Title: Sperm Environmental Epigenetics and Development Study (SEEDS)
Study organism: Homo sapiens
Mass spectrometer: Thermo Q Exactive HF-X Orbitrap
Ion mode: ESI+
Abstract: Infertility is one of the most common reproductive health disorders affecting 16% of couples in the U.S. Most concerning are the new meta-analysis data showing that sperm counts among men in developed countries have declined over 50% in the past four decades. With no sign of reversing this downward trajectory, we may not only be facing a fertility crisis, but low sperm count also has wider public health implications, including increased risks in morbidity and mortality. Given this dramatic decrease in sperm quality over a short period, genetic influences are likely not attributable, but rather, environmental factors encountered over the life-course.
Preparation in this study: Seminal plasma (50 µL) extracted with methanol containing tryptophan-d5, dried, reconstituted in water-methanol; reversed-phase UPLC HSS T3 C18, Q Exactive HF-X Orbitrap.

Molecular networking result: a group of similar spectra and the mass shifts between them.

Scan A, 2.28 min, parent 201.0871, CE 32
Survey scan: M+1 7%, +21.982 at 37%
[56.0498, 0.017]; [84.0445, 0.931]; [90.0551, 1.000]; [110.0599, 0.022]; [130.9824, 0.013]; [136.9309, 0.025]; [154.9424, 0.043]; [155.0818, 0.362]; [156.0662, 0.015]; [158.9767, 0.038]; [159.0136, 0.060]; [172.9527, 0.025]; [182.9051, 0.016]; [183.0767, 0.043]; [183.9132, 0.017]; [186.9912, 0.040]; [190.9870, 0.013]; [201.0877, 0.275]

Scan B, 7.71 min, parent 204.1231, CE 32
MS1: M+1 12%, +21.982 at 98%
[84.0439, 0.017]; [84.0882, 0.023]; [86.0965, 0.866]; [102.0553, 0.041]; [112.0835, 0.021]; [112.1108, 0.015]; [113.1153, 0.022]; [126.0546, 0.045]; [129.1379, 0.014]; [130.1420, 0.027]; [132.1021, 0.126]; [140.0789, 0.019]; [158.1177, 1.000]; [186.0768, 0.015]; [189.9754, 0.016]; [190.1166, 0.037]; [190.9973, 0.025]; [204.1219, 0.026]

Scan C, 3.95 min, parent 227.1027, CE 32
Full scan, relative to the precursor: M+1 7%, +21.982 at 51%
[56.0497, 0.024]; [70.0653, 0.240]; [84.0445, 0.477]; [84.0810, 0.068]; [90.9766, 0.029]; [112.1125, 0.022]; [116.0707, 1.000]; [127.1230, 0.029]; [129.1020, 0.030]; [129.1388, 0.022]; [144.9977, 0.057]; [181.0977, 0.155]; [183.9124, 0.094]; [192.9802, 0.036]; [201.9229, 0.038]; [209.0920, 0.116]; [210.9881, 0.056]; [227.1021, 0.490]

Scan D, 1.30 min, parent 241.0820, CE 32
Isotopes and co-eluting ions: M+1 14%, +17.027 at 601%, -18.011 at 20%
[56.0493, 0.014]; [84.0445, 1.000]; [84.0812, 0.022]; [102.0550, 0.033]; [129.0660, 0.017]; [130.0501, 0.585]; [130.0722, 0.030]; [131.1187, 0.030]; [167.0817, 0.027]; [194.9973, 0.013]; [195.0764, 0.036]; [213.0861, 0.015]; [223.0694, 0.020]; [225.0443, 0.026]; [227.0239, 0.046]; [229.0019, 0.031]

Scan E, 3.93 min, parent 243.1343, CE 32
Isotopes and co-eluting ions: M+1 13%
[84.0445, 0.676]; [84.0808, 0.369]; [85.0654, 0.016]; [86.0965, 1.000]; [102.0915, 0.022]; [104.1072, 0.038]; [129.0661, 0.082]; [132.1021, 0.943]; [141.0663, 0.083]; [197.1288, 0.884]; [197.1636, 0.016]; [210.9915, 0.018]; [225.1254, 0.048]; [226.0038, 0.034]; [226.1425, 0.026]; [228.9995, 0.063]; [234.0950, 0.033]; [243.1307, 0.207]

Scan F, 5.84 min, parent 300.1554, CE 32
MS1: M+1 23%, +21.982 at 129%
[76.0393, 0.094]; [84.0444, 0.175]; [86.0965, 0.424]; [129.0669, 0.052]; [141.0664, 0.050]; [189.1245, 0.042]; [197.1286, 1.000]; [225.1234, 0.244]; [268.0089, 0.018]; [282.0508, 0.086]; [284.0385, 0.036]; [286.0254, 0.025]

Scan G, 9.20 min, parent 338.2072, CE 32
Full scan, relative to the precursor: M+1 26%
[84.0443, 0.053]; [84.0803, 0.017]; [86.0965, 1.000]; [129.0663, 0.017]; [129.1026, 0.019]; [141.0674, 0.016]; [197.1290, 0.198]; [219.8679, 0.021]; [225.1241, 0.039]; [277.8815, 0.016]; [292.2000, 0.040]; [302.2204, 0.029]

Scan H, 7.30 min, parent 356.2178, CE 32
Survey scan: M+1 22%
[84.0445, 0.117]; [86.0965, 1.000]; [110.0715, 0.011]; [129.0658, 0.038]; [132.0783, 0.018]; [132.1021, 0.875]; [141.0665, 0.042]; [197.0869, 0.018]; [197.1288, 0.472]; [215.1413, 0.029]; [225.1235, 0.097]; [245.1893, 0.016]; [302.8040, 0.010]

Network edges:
C to E: +16.0316, +CH4
A to C: +26.0155, +C2H2
E to H: +113.0835, +C6H11NO
E to F: +57.0211, +C2H3NO
B to E: +39.0112, +C2HN
E to G: +95.0730, +C6H9N
A to D: +39.9949, +C2O

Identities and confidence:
C: Putatively PyroGlu-Pro (C10H14N2O4, [M+H]+): C(=O)(O)C1CCCN1C(=O)C1CCC(=O)N1. (Organic acids and derivatives > Carboxylic acids and derivatives)
E: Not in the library, but it fragments like Pyroglutamylvaline (CC(C)C(NC(=O)C1CCC(=O)N1)C(=O)O) offset by +14.0157 = +CH2. 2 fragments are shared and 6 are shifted. Likely C11H18N2O4, observed as [M+H]+. Probably one more CH2 (methylated form or homolog); the site is not known. The link is tentative.
A: Level 3: related to the [M+H]+ ion of Pyroglutamylglycine, O=C(O)CNC(=O)C1CCC(=O)N1, with +CH2 (+14.0157 Da). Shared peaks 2, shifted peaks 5. Ion C8H13N2O4+, neutral C8H12N2O4. The scaffold is a hypothesis.
H: Composition C17H30N3O5+; not identified further. Confidence 1.00.
F: C13H22N3O5+; most likely C13H21N3O5 as [M+H]+. No structure assigned.
B: Composition C9H18NO4+; not identified further.
G: Composition C17H28N3O4+; not identified further. Another ion of the same compound would help confirm this. Confidence 0.95.
D: Peaks explained: 130.0501 C5H8NO3+, 84.0445 C4H6NO+. Composition C10H13N2O5+; not identified further. Confidence 0.99.
